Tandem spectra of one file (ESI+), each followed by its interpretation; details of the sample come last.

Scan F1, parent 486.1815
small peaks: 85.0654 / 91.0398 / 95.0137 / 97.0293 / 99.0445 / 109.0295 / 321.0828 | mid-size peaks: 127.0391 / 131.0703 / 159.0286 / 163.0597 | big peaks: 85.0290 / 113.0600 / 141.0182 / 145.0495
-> Ion C18H32NO14+, likely [M+NH4]+ of C18H28O14; structure open. RT = 138 s.
Peaks:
m/z 163.0597 C6H11O5+
m/z 159.0286 C6H7O5+
m/z 145.0495 C6H9O4+
m/z 141.0182 C6H5O4+
m/z 131.0703 C6H11O3+
m/z 127.0391 C6H7O3+
m/z 113.0600 C6H9O2+
m/z 97.0293 C5H5O2+
m/z 85.0654 C5H9O+
m/z 85.0290 C4H5O2+

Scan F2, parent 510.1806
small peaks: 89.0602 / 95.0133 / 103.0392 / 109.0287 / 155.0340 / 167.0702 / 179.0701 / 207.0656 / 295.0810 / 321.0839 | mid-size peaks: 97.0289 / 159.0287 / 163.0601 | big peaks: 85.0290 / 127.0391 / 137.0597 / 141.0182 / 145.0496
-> Ion C20H32NO14+, likely [M+NH4]+ of C20H28O14; structure open. Class: Organooxygen compounds. RT = 151 s.
Peaks:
m/z 207.0656 C11H11O4+
m/z 167.0702 C9H11O3+
m/z 163.0601 C6H11O5+
m/z 159.0287 C6H7O5+
m/z 155.0340 C7H7O4+
m/z 145.0496 C6H9O4+
m/z 141.0182 C6H5O4+
m/z 137.0597 C8H9O2+
m/z 127.0391 C6H7O3+
m/z 109.0287 C6H5O2+
m/z 103.0392 C4H7O3+
m/z 97.0289 C5H5O2+
m/z 95.0133 C5H3O2+
m/z 89.0602 C4H9O2+
m/z 85.0290 C4H5O2+

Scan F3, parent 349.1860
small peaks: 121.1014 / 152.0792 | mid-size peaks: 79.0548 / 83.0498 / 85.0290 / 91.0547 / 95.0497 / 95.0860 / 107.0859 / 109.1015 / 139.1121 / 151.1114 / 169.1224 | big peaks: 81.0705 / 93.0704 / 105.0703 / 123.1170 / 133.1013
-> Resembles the [M+H]+ spectrum of [(2S,3R,4S,5S,6R)-3,4,5-trihydroxy-6-(hydroxymethyl)oxan-2-yl] (2E,6E)-8-hydroxy-2,6-dimethylocta-2,6-dienoate (CC(=CCO)CCC=C(C)C(=O)OC1OC(CO)C(O)C(O)C1O, m/z 347.1700); the precursor differs by +H2. 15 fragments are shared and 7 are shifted. Formula C16H28O8, [M+H]+. The scaffold is a hypothesis. RT = 162 s.
Peaks:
m/z 169.1224 C10H17O2+ (C6H12O6 lost)
m/z 151.1114 C10H15O+ (C6H14O7 lost)
m/z 139.1121 C9H15O+
m/z 133.1013 C10H13+
m/z 123.1170 C9H15+
m/z 121.1014 C9H13+
m/z 109.1015 C8H13+
m/z 107.0859 C8H11+
m/z 105.0703 C8H9+
m/z 95.0860 C7H11+
m/z 95.0497 C6H7O+
m/z 93.0704 C7H9+
m/z 91.0547 C7H7+
m/z 85.0290 C4H5O2+
m/z 81.0705 C6H9+
m/z 79.0548 C6H7+

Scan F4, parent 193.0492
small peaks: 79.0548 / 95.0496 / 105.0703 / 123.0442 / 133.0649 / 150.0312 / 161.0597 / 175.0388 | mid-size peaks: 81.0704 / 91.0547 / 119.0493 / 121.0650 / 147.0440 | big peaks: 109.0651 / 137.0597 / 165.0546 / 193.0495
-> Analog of 4,6,8-trihydroxy-3-methyl-3,4-dihydroisochromen-1-one (CC1OC(=O)c2c(O)cc(O)cc2C1O); mass difference -18.0106, -H2O. (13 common, 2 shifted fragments) That gives C10H9O4+. Most simply water lost: an anhydro form, or an in-source dehydration ion of the same compound, position undetermined. The formula is firmer than the structure. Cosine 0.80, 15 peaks. RT = 160 s.
Peaks:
m/z 193.0495 C10H9O4+ precursor
m/z 175.0388 C10H7O3+ (H2O lost)
m/z 165.0546 C9H9O3+ (CO lost)
m/z 147.0440 C9H7O2+ (CH2O2 lost)
m/z 137.0597 C8H9O2+ (C2O2 lost)
m/z 123.0442 C7H7O2+ (C3H2O2 lost)
m/z 119.0493 C8H7O+ (C2H2O3 lost)
m/z 109.0651 C7H9O+ (C3O3 lost)
m/z 95.0496 C6H7O+ (C4H2O3 lost)
m/z 91.0547 C7H7+ (C3H2O4 lost)
m/z 79.0548 C6H7+ (C4H2O4 lost)

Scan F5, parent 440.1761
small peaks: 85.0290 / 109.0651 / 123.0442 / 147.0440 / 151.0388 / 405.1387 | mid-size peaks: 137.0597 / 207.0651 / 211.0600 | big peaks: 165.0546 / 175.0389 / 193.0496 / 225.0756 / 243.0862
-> Ion C17H30NO12+, likely [M+NH4]+ of C17H26O12; structure open. Class: Prenol lipids. RT = 159 s.
Peaks:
m/z 243.0862 C11H15O6+ (C6H15NO6 lost)
m/z 225.0756 C11H13O5+
m/z 211.0600 C10H11O5+
m/z 207.0651 C11H11O4+
m/z 193.0496 C10H9O4+
m/z 175.0389 C10H7O3+
m/z 165.0546 C9H9O3+
m/z 147.0440 C9H7O2+
m/z 137.0597 C8H9O2+
m/z 123.0442 C7H7O2+
m/z 109.0651 C7H9O+
Chance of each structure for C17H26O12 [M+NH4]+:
15% Lamiide, COC(=O)C1=COC(OC2OC(CO)C(O)C(O)C2O)C2C1(O)CC(O)C2(C)O
5% COC(=O)C1=COC(OC2OC(CO)C(O)C(O)C2O)C2C(C)(O)CC(O)C12O
3% COC(=O)C1=COC(OC2OC(CO)C(O)C(O)C2O)C2C(C)C(O)C(O)C12O
77% other

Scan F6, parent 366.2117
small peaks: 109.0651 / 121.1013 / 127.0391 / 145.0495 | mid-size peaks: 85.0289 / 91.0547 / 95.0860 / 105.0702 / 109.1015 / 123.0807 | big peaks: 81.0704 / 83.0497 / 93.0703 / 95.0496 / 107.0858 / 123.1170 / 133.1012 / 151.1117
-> Ion C16H32NO8+, likely [M+NH4]+ of C16H28O8; structure open. RT = 161 s.
Peaks:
m/z 151.1117 C10H15O+
m/z 145.0495 C6H9O4+
m/z 133.1012 C10H13+
m/z 127.0391 C6H7O3+
m/z 123.1170 C9H15+
m/z 123.0807 C8H11O+
m/z 121.1013 C9H13+
m/z 109.1015 C8H13+
m/z 109.0651 C7H9O+
m/z 107.0858 C8H11+
m/z 105.0702 C8H9+
m/z 95.0860 C7H11+
m/z 95.0496 C6H7O+
m/z 93.0703 C7H9+
m/z 91.0547 C7H7+
m/z 85.0289 C4H5O2+
m/z 83.0497 C5H7O+
m/z 81.0704 C6H9+

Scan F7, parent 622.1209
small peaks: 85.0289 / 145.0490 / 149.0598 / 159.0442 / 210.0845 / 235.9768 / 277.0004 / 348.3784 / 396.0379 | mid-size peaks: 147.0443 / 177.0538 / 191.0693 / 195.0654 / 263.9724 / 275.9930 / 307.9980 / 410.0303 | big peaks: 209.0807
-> Not annotated. RT = 168 s

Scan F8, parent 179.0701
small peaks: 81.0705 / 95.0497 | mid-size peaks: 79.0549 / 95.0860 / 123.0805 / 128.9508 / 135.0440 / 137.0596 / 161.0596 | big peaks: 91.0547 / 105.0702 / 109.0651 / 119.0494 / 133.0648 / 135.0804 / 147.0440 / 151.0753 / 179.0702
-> Ion formula C10H11O3+; adduct and structure open. RT = 152 s.
Peaks:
m/z 179.0702 C10H11O3+ precursor
m/z 161.0596 C10H9O2+ (H2O lost)
m/z 151.0753 C9H11O2+ (CO lost)
m/z 147.0440 C9H7O2+ (CH4O lost)
m/z 137.0596 C8H9O2+ (C2H2O lost)
m/z 135.0804 C9H11O+ (CO2 lost)
m/z 135.0440 C8H7O2+ (C2H4O lost)
m/z 133.0648 C9H9O+ (CH2O2 lost)
m/z 123.0805 C8H11O+ (C2O2 lost)
m/z 119.0494 C8H7O+ (C2H4O2 lost)
m/z 109.0651 C7H9O+ (C3H2O2 lost)
m/z 105.0702 C8H9+ (C2H2O3 lost)
m/z 95.0860 C7H11+ (C3O3 lost)
m/z 95.0497 C6H7O+ (C4H4O2 lost)
m/z 91.0547 C7H7+ (C3H4O3 lost)
m/z 81.0705 C6H9+ (C4H2O3 lost)
m/z 79.0549 C6H7+ (C4H4O3 lost)

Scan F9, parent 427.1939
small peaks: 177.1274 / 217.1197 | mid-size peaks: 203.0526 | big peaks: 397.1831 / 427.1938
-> Ion C19H32NaO9+, likely [M+Na]+ of C19H32O9; structure open. RT = 146 s.
Peaks:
m/z 427.1938 C19H32NaO9+ precursor
m/z 397.1831 C18H30NaO8+ (CH2O lost)
m/z 203.0526 C6H12NaO6+

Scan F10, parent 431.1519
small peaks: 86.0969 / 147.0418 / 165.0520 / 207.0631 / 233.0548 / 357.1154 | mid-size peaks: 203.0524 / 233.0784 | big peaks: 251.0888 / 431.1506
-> Ion C17H28NaO11+, likely [M+Na]+ of C17H28O11; structure open. Class: Prenol lipids. RT = 153 s.
Peaks:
m/z 431.1506 C17H28NaO11+ precursor
m/z 251.0888 C11H16NaO5+ (C6H12O6 lost)
m/z 233.0784 C11H14NaO4+ (C6H14O7 lost)
m/z 203.0524 C6H12NaO6+
m/z 147.0418 C7H8NaO2+

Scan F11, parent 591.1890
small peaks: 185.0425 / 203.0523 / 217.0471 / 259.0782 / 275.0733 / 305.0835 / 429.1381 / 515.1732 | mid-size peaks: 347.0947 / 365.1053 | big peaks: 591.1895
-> Ion C23H36NaO16+, likely [M+Na]+ of C23H36O16; structure open. RT = 162 s.
Peaks:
m/z 591.1895 C23H36NaO16+ precursor
m/z 515.1732 C21H32NaO13+ (C2H4O3 lost)
m/z 429.1381 C17H26NaO11+ (C6H10O5 lost)
m/z 365.1053 C12H22NaO11+
m/z 347.0947 C12H20NaO10+
m/z 217.0471 C10H10NaO4+

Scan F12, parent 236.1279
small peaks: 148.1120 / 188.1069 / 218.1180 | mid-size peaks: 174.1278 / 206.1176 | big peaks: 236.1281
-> Ion C13H18NO3+, likely [M+H]+ of C13H17NO3; structure open. RT = 150 s.
Peaks:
m/z 236.1281 C13H18NO3+ precursor
m/z 218.1180 C13H16NO2+ (H2O lost)
m/z 206.1176 C12H16NO2+ (CH2O lost)
m/z 188.1069 C12H14NO+ (CH4O2 lost)
m/z 174.1278 C12H16N+ (CH2O3 lost)
m/z 148.1120 C10H14N+ (C3H4O3 lost)

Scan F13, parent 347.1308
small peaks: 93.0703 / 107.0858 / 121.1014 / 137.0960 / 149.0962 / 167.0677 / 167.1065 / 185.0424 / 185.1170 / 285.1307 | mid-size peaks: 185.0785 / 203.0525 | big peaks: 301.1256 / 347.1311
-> Ion C13H24NaO9+, likely [M+Na]+ of C13H24O9; structure open. RT = 166 s.
Peaks:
m/z 347.1311 C13H24NaO9+ precursor
m/z 301.1256 C12H22NaO7+ (CH2O2 lost)
m/z 285.1307 C12H22NaO6+ (CH2O3 lost)
m/z 203.0525 C6H12NaO6+ (C7H12O3 lost)
m/z 185.1170 C10H17O3+ (C3H7NaO6 lost)
m/z 185.0785 C7H14NaO4+ (C6H10O5 lost)
m/z 167.1065 C10H15O2+ (C3H9NaO7 lost)
m/z 121.1014 C9H13+
m/z 93.0703 C7H9+
Chance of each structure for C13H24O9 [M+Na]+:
11% O=C(O)C(O)CCCCCOC1OC(CO)C(O)C(O)C1O (in silico)
89% other

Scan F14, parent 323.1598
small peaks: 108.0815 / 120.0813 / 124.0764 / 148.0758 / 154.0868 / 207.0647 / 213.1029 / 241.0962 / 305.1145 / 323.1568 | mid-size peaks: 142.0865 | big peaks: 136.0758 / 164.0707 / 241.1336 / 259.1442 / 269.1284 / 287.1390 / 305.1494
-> Ion C16H23N2O5+, likely [M+H]+ of C16H22N2O5; structure open. RT = 155 s.
Peaks:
m/z 323.1568 C16H23N2O5+ precursor
m/z 305.1494 C16H21N2O4+ (H2O lost)
m/z 287.1390 C16H19N2O3+ (2 H2O lost)
m/z 269.1284 C16H17N2O2+ (3 H2O lost)
m/z 259.1442 C15H19N2O2+ (CH2O2 + H2O lost)
m/z 241.1336 C15H17N2O+ (CH6O4 lost)
m/z 213.1029 C13H13N2O+ (C3H10O4 lost)
m/z 207.0647 C11H11O4+ (C5H12N2O lost)
m/z 164.0707 C9H10NO2+ (C7H13NO3 lost)
m/z 154.0868 C8H12NO2+ (C8H11NO3 lost)
m/z 148.0758 C9H10NO+ (C7H13NO4 lost)
m/z 142.0865 C7H12NO2+ (C9H11NO3 lost)
m/z 136.0758 C8H10NO+ (C8H13NO4 lost)
m/z 124.0764 C7H10NO+ (C9H13NO4 lost)
m/z 120.0813 C8H10N+
m/z 108.0815 C7H10N+

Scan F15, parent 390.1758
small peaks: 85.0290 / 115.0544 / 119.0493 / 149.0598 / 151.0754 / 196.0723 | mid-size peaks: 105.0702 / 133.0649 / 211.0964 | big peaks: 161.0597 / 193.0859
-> Syringin, C17H24O9, [M+NH4]+, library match (level 2). SMILES C1(CO)OC(Oc2c(OC)cc(C=CCO)cc2OC)C(O)C(O)C1O Regioisomers cannot be ruled out by MS2. Compound class: Organic oxygen compounds > Organooxygen compounds. RT = 168 s.
Peaks:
m/z 211.0964 C11H15O4+ (C6H13NO5 lost)
m/z 193.0859 C11H13O3+ (C6H15NO6 lost)
m/z 161.0597 C10H9O2+
m/z 151.0754 C9H11O2+
m/z 149.0598 C9H9O2+
m/z 133.0649 C9H9O+
m/z 119.0493 C8H7O+
m/z 115.0544 C9H7+
m/z 105.0702 C8H9+
m/z 85.0290 C4H5O2+

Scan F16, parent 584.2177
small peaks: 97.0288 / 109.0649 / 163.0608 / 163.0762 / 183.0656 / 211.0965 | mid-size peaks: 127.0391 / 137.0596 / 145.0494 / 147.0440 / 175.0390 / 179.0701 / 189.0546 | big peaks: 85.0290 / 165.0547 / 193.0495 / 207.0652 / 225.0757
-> Ion formula C23H38NO16+; adduct and structure open. Class: Prenol lipids. RT = 154 s.
Peaks:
m/z 225.0757 C11H13O5+
m/z 211.0965 C11H15O4+
m/z 207.0652 C11H11O4+
m/z 193.0495 C10H9O4+
m/z 189.0546 C11H9O3+
m/z 183.0656 C9H11O4+
m/z 179.0701 C10H11O3+
m/z 175.0390 C10H7O3+
m/z 165.0547 C9H9O3+
m/z 163.0762 C10H11O2+
m/z 163.0608 C6H11O5+
m/z 147.0440 C9H7O2+
m/z 145.0494 C6H9O4+
m/z 137.0596 C8H9O2+
m/z 127.0391 C6H7O3+
m/z 109.0649 C7H9O+
m/z 97.0288 C5H5O2+
m/z 85.0290 C4H5O2+

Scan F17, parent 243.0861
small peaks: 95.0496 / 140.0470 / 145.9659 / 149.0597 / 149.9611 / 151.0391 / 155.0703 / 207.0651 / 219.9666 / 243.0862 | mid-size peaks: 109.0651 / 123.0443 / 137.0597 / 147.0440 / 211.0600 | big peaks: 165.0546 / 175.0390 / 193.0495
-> Ion formula C11H15O6+; adduct and structure open. RT = 158 s.
Peaks:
m/z 243.0862 C11H15O6+ precursor
m/z 211.0600 C10H11O5+ (CH4O lost)
m/z 207.0651 C11H11O4+ (2 H2O lost)
m/z 193.0495 C10H9O4+ (CH6O2 lost)
m/z 175.0390 C10H7O3+ (CH8O3 lost)
m/z 165.0546 C9H9O3+ (C2H6O3 lost)
m/z 155.0703 C8H11O3+ (C3H4O3 lost)
m/z 151.0391 C8H7O3+ (C3H8O3 lost)
m/z 149.0597 C9H9O2+ (C2H6O4 lost)
m/z 147.0440 C9H7O2+ (C2H8O4 lost)
m/z 137.0597 C8H9O2+ (C3H6O4 lost)
m/z 123.0443 C7H7O2+ (C4H8O4 lost)
m/z 109.0651 C7H9O+ (C4H6O5 lost)
m/z 95.0496 C6H7O+ (C5H8O5 lost)

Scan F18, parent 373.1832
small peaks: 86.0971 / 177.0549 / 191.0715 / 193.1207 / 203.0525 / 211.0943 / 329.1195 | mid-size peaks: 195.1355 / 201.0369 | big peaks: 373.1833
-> Ion C16H30NaO8+, likely [M+Na]+ of C16H30O8; structure open. Class: Fatty Acyls. RT = 159 s.
Peaks:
m/z 373.1833 C16H30NaO8+ precursor
m/z 211.0943 C9H16NaO4+ (C7H14O4 lost)
m/z 203.0525 C6H12NaO6+ (C10H18O2 lost)
m/z 201.0369 C6H10NaO6+ (C10H20O2 lost)
m/z 195.1355 C10H20NaO2+ (C6H10O6 lost)
m/z 193.1207 C10H18NaO2+ (C6H12O6 lost)

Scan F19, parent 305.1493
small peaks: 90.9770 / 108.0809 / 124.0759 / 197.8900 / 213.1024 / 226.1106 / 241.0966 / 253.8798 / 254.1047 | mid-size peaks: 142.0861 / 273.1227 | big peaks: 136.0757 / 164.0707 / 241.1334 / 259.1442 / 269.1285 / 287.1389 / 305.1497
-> Ion formula C16H21N2O4+; adduct and structure open. RT = 155 s.
Peaks:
m/z 305.1497 C16H21N2O4+ precursor
m/z 287.1389 C16H19N2O3+ (H2O lost)
m/z 269.1285 C16H17N2O2+ (2 H2O lost)
m/z 259.1442 C15H19N2O2+ (CH2O2 lost)
m/z 241.1334 C15H17N2O+ (CH2O2 + H2O lost)
m/z 241.0966 C14H13N2O2+ (C2H8O2 lost)
m/z 213.1024 C13H13N2O+ (C3H8O3 lost)
m/z 164.0707 C9H10NO2+ (C7H11NO2 lost)
m/z 142.0861 C7H12NO2+ (C9H9NO2 lost)
m/z 136.0757 C8H10NO+ (C8H11NO3 lost)
m/z 124.0759 C7H10NO+ (C9H11NO3 lost)
m/z 108.0809 C7H10N+ (C9H11NO4 lost)

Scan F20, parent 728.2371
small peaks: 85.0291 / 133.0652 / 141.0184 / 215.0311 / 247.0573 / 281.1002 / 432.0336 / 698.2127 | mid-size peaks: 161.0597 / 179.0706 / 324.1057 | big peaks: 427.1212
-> No annotation. RT = 151 s

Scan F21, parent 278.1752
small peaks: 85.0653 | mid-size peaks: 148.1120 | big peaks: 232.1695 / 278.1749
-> Ion formula C16H24NO3+; adduct and structure open. RT = 166 s.
Peaks:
m/z 278.1749 C16H24NO3+ precursor
m/z 232.1695 C15H22NO+ (CH2O2 lost)
m/z 148.1120 C10H14N+ (C6H10O3 lost)
m/z 85.0653 C5H9O+ (C11H15NO2 lost)

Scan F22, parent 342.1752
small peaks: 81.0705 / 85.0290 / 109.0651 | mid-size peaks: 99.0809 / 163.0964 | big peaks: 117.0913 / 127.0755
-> Ion C13H28NO9+, likely [M+NH4]+ of C13H24O9; structure open. Class: Fatty Acyls. RT = 166 s.
Peaks:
m/z 163.0964 C7H15O4+ (C6H13NO5 lost)
m/z 127.0755 C7H11O2+
m/z 117.0913 C6H13O2+
m/z 109.0651 C7H9O+
m/z 99.0809 C6H11O+
m/z 85.0290 C4H5O2+

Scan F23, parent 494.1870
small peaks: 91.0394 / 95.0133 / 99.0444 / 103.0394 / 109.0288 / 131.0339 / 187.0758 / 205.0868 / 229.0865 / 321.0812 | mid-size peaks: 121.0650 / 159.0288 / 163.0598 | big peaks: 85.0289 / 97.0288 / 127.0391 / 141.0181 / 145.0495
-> Ion C20H32NO13+, likely [M+NH4]+ of C20H28O13; structure open. Class: Organooxygen compounds. RT = 144 s.
Peaks:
m/z 205.0868 C12H13O3+
m/z 187.0758 C12H11O2+
m/z 163.0598 C6H11O5+
m/z 159.0288 C6H7O5+
m/z 145.0495 C6H9O4+
m/z 141.0181 C6H5O4+
m/z 127.0391 C6H7O3+
m/z 121.0650 C8H9O+
m/z 109.0288 C6H5O2+
m/z 99.0444 C5H7O2+
m/z 97.0288 C5H5O2+
m/z 95.0133 C5H3O2+
m/z 91.0394 C3H7O3+
m/z 85.0289 C4H5O2+

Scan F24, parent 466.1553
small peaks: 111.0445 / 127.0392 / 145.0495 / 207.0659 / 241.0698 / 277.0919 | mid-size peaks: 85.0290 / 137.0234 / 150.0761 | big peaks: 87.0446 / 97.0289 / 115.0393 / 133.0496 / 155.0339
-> Ion formula C18H28NO13+; adduct and structure open. RT = 151 s.
Peaks:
m/z 155.0339 C7H7O4+
m/z 150.0761 C5H12NO4+
m/z 145.0495 C6H9O4+
m/z 137.0234 C7H5O3+
m/z 133.0496 C5H9O4+
m/z 127.0392 C6H7O3+
m/z 115.0393 C5H7O3+
m/z 97.0289 C5H5O2+
m/z 87.0446 C4H7O2+
m/z 85.0290 C4H5O2+

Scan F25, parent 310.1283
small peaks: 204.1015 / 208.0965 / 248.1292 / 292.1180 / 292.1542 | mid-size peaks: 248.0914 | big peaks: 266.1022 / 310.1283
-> Ion formula C15H20NO6+; adduct and structure open. RT = 144 s.
Peaks:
m/z 310.1283 C15H20NO6+ precursor
m/z 292.1180 C15H18NO5+ (H2O lost)
m/z 266.1022 C13H16NO5+ (C2H4O lost)
m/z 248.0914 C13H14NO4+ (C2H6O2 lost)
m/z 204.1015 C12H14NO2+ (C3H6O4 lost)
Chance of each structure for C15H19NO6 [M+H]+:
9% methyl 2-amino-3,4-bis(1,3-dioxolan-2-yl)-6-methylbenzoate, COC(=O)c1c(C)cc(C2OCCO2)c(C2OCCO2)c1N
3% CCC1(O)c2cc3n(c(=O)c2COC1O)CCC31OCCO1
88% other

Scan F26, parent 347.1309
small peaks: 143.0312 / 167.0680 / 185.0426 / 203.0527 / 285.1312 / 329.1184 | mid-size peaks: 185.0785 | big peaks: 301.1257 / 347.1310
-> Ion C13H24NaO9+, likely [M+Na]+ of C13H24O9; structure open. RT = 146 s.
Peaks:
m/z 347.1310 C13H24NaO9+ precursor
m/z 301.1257 C12H22NaO7+ (CH2O2 lost)
m/z 285.1312 C12H22NaO6+ (CH2O3 lost)
m/z 203.0527 C6H12NaO6+ (C7H12O3 lost)
m/z 185.0785 C7H14NaO4+ (C6H10O5 lost)
m/z 185.0426 C6H10NaO5+ (C7H14O4 lost)
m/z 167.0680 C7H12NaO3+ (C6H12O6 lost)
Chance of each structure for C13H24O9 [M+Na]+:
11% O=C(O)C(O)CCCCCOC1OC(CO)C(O)C(O)C1O (in silico)
89% other

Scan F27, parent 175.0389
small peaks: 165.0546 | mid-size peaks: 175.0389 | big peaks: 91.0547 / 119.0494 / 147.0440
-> Ion formula C10H7O3+; adduct and structure open. RT = 148 s.
Peaks:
m/z 175.0389 C10H7O3+ precursor
m/z 147.0440 C9H7O2+ (CO lost)
m/z 119.0494 C8H7O+ (C2O2 lost)
m/z 91.0547 C7H7+ (C3O3 lost)

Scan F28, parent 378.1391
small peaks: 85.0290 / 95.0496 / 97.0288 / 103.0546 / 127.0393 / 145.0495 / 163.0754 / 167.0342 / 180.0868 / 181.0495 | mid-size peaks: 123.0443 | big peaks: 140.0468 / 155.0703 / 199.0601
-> Glucosyringic acid, COc1cc(C(=O)O)cc(OC)c1OC1OC(CO)C(O)C(O)C1O or a close isomer (C15H20O10, [M+NH4]+). Class: Tannins. RT = 146 s.
Peaks:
m/z 199.0601 C9H11O5+ (C6H13NO5 lost)
m/z 181.0495 C9H9O4+ (C6H15NO6 lost)
m/z 180.0868 C6H14NO5+ (C9H10O5 lost)
m/z 163.0754 C10H11O2+
m/z 155.0703 C8H11O3+
m/z 140.0468 C7H8O3+•
m/z 123.0443 C7H7O2+
m/z 103.0546 C8H7+
m/z 95.0496 C6H7O+
m/z 85.0290 C4H5O2+
Chance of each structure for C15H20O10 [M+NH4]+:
40% Glucosyringic acid, COc1cc(C(=O)O)cc(OC)c1OC1OC(CO)C(O)C(O)C1O
12% Benzoic acid + 1O, 2MeO, O-Hex, COc1cc(C(=O)OC2OC(CO)C(O)C(O)C2O)cc(OC)c1O
48% other

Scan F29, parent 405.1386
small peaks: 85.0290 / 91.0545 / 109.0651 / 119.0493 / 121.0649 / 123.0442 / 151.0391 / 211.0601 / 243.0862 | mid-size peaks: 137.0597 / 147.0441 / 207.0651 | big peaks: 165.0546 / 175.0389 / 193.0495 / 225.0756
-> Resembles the [M+H]+ spectrum of 6beta-hydroxyloganin (COC(=O)C1=COC(OC2OC(CO)C(O)C(O)C2O)C2C(C)C(O)C(O)C12, m/z 407.1548); the precursor differs by -H2. 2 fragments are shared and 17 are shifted. So [M+H]+ of C17H24O11. The link is tentative. RT = 157 s.
Peaks:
m/z 243.0862 C11H15O6+ (C6H10O5 lost)
m/z 225.0756 C11H13O5+ (C6H12O6 lost)
m/z 211.0601 C10H11O5+ (C7H14O6 lost)
m/z 207.0651 C11H11O4+ (C6H14O7 lost)
m/z 193.0495 C10H9O4+
m/z 175.0389 C10H7O3+
m/z 165.0546 C9H9O3+
m/z 151.0391 C8H7O3+
m/z 147.0441 C9H7O2+
m/z 137.0597 C8H9O2+
m/z 123.0442 C7H7O2+
m/z 121.0649 C8H9O+
m/z 119.0493 C8H7O+
m/z 109.0651 C7H9O+
m/z 91.0545 C7H7+
m/z 85.0290 C4H5O2+

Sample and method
Organism or sample type: Stachytarpheta cayennensis
Acquired on: Q Exactive
Preparation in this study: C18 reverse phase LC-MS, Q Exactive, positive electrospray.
Extract: methanol-water (4:1)
Latitude and longitude as deposited: 21.62 N, 158.01 W
Method: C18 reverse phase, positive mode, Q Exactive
Material: plant
Dataset: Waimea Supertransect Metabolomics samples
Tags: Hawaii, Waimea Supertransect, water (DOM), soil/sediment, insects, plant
